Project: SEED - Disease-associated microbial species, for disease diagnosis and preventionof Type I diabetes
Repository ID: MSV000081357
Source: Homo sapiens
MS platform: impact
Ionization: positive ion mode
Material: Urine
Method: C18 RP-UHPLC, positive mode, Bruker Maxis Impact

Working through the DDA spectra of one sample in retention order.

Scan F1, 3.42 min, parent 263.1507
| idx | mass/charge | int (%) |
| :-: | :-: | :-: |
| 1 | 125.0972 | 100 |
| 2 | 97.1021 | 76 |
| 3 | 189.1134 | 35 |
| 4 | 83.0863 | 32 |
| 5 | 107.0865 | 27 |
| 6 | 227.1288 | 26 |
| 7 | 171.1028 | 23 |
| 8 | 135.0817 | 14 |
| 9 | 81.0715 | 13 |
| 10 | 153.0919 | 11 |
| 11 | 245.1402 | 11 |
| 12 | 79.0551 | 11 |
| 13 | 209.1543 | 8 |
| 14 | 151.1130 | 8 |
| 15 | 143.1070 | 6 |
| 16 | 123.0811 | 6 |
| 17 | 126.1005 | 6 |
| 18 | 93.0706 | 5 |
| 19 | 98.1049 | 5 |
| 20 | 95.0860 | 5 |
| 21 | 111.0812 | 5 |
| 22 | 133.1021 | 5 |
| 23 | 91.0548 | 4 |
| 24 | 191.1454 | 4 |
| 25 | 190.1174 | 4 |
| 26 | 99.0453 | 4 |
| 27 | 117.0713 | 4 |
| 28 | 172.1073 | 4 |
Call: Level 3: C12H22O6 | [M+H]+ | MG 9:1;O2 or isomer. Belongs to monoacylglycerol.
Annotated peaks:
  m/z 79.0551 C6H7+
  m/z 83.0863 C6H11+
  m/z 91.0548 C7H7+
  m/z 93.0706 C7H9+
  m/z 95.0860 C7H11+
  m/z 97.1021 C7H13+
  m/z 107.0865 C8H11+
  m/z 111.0812 C7H11O+
  m/z 117.0713 C9H9+
  m/z 125.0972 C8H13O+
  m/z 135.0817 C9H11O+
  m/z 143.1070 C8H15O2+
  m/z 153.0919 C9H13O2+
  m/z 171.1028 C9H15O3+ loss of C3H8O3
  m/z 189.1134 C9H17O4+ loss of C3H6O2
  m/z 227.1288 C12H19O4+ loss of 2 H2O
  m/z 245.1402 C12H21O5+ loss of H2O

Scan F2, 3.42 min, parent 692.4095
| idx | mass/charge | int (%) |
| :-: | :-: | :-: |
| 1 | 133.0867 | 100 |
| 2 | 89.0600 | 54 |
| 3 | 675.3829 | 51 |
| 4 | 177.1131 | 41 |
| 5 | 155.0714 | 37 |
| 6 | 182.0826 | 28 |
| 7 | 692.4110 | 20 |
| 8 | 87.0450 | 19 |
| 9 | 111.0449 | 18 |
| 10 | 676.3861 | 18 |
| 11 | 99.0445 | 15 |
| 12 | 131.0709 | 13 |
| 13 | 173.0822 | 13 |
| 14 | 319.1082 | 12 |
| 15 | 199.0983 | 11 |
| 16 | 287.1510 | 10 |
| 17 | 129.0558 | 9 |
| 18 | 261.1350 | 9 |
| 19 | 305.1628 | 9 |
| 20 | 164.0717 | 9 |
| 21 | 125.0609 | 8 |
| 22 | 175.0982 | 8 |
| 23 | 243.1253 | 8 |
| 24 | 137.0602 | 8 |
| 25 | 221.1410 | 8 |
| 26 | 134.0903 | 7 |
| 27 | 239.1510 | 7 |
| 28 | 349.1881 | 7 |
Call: The ion is C30H62NO16+. (p = 0.95).
Annotated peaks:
  m/z 87.0450 C4H7O2+
  m/z 89.0600 C4H9O2+
  m/z 99.0445 C5H7O2+
  m/z 111.0449 C6H7O2+
  m/z 125.0609 C7H9O2+
  m/z 129.0558 C6H9O3+
  m/z 131.0709 C6H11O3+
  m/z 133.0867 C6H13O3+
  m/z 137.0602 C8H9O2+
  m/z 155.0714 C8H11O3+
  m/z 164.0717 C9H10NO2+
  m/z 173.0822 C8H13O4+
  m/z 175.0982 C8H15O4+
  m/z 177.1131 C8H17O4+
  m/z 182.0826 C9H12NO3+
  m/z 199.0983 C10H15O4+
  m/z 239.1510 C10H23O6+
  m/z 261.1350 C12H21O6+
  m/z 287.1510 C14H23O6+
  m/z 319.1082 C16H17NO6+•
  m/z 349.1881 C16H29O8+
  m/z 675.3829 C30H59O16+ loss of NH3
  m/z 692.4110 precursor

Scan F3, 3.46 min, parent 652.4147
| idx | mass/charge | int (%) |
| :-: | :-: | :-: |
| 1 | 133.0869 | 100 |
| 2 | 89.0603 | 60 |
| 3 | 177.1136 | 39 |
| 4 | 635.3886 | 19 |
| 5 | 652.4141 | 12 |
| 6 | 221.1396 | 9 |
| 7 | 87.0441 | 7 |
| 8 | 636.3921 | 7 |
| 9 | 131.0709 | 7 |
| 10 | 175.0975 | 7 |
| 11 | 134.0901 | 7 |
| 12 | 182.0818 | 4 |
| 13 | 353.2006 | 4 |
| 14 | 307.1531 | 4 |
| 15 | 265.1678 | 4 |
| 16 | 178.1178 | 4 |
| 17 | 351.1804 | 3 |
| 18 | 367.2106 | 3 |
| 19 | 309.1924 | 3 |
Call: Formula C28H58O15, ion [M+NH4]+. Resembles HO-PEG14-OH (OCCOCCOCCOCCOCCOCCOCCOCCOCCOCCOCCOCCOCCOCCO) but not peak for peak; possibly an isomer.
Annotated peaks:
  m/z 87.0441 C4H7O2+
  m/z 89.0603 C4H9O2+
  m/z 131.0709 C6H11O3+
  m/z 133.0869 C6H13O3+
  m/z 175.0975 C8H15O4+
  m/z 177.1136 C8H17O4+
  m/z 221.1396 C10H21O5+
  m/z 309.1924 C14H29O7+
  m/z 635.3886 C28H59O15+ loss of NH3
  m/z 652.4141 precursor

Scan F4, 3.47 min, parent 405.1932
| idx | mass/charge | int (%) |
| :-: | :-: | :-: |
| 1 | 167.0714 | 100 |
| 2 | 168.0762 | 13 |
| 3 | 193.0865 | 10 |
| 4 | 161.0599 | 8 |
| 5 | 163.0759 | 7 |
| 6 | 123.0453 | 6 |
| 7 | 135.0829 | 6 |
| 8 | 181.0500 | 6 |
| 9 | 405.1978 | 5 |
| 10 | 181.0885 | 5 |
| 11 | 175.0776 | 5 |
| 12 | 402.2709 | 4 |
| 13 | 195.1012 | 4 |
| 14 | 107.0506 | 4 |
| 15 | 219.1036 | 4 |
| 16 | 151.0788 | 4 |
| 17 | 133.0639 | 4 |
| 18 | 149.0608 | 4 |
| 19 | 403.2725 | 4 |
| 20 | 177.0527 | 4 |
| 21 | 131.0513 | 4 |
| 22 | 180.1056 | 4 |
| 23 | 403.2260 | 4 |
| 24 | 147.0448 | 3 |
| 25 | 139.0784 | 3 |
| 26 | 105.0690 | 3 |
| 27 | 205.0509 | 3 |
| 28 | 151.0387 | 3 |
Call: The ion is C22H29O7+. (p = 1.00).
Annotated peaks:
  m/z 107.0506 C7H7O+
  m/z 123.0453 C7H7O2+
  m/z 161.0599 C10H9O2+
  m/z 163.0759 C10H11O2+
  m/z 167.0714 C9H11O3+
  m/z 181.0500 C9H9O4+
  m/z 193.0865 C11H13O3+
  m/z 195.1012 C11H15O3+
  m/z 219.1036 C13H15O3+

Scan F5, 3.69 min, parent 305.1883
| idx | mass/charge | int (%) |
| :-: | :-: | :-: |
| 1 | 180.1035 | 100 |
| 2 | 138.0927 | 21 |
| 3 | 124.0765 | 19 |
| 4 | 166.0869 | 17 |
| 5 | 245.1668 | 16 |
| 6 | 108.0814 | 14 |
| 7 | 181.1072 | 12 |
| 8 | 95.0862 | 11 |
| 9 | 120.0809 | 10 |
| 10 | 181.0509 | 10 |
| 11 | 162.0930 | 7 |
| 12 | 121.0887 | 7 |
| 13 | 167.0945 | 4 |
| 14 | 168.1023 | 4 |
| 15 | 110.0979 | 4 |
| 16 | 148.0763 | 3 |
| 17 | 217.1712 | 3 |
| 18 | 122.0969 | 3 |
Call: The ion is C17H25N2O3+. (p = 0.98).
Annotated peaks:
  m/z 95.0862 C7H11+
  m/z 108.0814 C7H10N+
  m/z 120.0809 C8H10N+
  m/z 124.0765 C7H10NO+
  m/z 138.0927 C8H12NO+
  m/z 162.0930 C10H12NO+
  m/z 166.0869 C9H12NO2+
  m/z 168.1023 C9H14NO2+
  m/z 180.1035 C10H14NO2+
  m/z 245.1668 C15H21N2O+ loss of C2H4O2

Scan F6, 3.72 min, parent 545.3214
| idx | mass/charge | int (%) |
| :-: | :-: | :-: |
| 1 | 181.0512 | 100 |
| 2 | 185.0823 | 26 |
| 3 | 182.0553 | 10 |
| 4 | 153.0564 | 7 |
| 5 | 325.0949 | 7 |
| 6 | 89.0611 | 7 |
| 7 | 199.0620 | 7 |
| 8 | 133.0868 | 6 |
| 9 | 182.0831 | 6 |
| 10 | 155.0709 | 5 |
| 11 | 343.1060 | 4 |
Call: Unassigned.

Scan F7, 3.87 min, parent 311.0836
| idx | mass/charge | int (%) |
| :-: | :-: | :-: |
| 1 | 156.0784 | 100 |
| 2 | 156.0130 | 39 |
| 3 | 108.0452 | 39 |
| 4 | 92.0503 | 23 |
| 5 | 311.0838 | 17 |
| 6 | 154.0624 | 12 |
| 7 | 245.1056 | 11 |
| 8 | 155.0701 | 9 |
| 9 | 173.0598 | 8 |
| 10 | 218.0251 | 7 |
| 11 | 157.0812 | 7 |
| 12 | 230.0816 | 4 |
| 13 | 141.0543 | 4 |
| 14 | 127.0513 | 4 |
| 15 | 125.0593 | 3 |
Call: The ion is C12H15N4O4S+. (p = 1.00).
Annotated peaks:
  m/z 92.0503 C6H6N+
  m/z 108.0452 C6H6NO+
  m/z 141.0543 C7H9O3+
  m/z 154.0624 C6H8N3O2+
  m/z 155.0701 C8H11O3+
  m/z 156.0130 C6H6NO2S+
  m/z 218.0251 C6H8N3O4S+ loss of C6H7N
  m/z 245.1056 C12H13N4O2+ loss of H2O2S
  m/z 311.0838 precursor

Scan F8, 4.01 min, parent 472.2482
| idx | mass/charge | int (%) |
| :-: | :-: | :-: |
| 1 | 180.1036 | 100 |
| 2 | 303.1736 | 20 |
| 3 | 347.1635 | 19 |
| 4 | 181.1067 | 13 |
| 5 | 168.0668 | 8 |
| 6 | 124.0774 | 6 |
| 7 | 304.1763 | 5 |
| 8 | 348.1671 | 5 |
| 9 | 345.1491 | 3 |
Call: No annotation.

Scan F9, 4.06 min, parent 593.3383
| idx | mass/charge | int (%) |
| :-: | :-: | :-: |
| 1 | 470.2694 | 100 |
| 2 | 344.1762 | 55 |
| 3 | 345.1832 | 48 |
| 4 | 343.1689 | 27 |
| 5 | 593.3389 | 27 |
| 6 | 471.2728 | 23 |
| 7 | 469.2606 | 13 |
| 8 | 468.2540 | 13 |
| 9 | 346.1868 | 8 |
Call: C33H45N4O6+; most likely C33H44N4O6 as [M+H]+. No structure assigned. (p = 0.99).
Chance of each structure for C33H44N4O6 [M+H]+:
  Urobilinogen, CCC1=C(C)C(Cc2[nH]c(Cc3[nH]c(CC4NC(=O)C(C)=C4CC)c(C)c3CCC(=O)O)c(CCC(=O)O)c2C)NC1=O 0.49
  CCC1=C(C)C(Cc2[nH]c(Cc3[nH]c(CC4NC(=O)C(CC)=C4C)c(C)c3CCC(=O)O)c(CCC(=O)O)c2C)NC1=O 0.03
  CCC=C(C)C(Cc1[nH]c(C=C2N=C(CC3NC(=O)C(C)=C3CC)C(C)=C2CCC(=O)O)c(CCC(=O)O)c1C)NC=O 0.03
  other 0.45
Annotated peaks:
  m/z 344.1762 C22H22N3O+
  m/z 345.1832 C19H25N2O4+
  m/z 469.2606 C28H37O6+
  m/z 593.3389 precursor
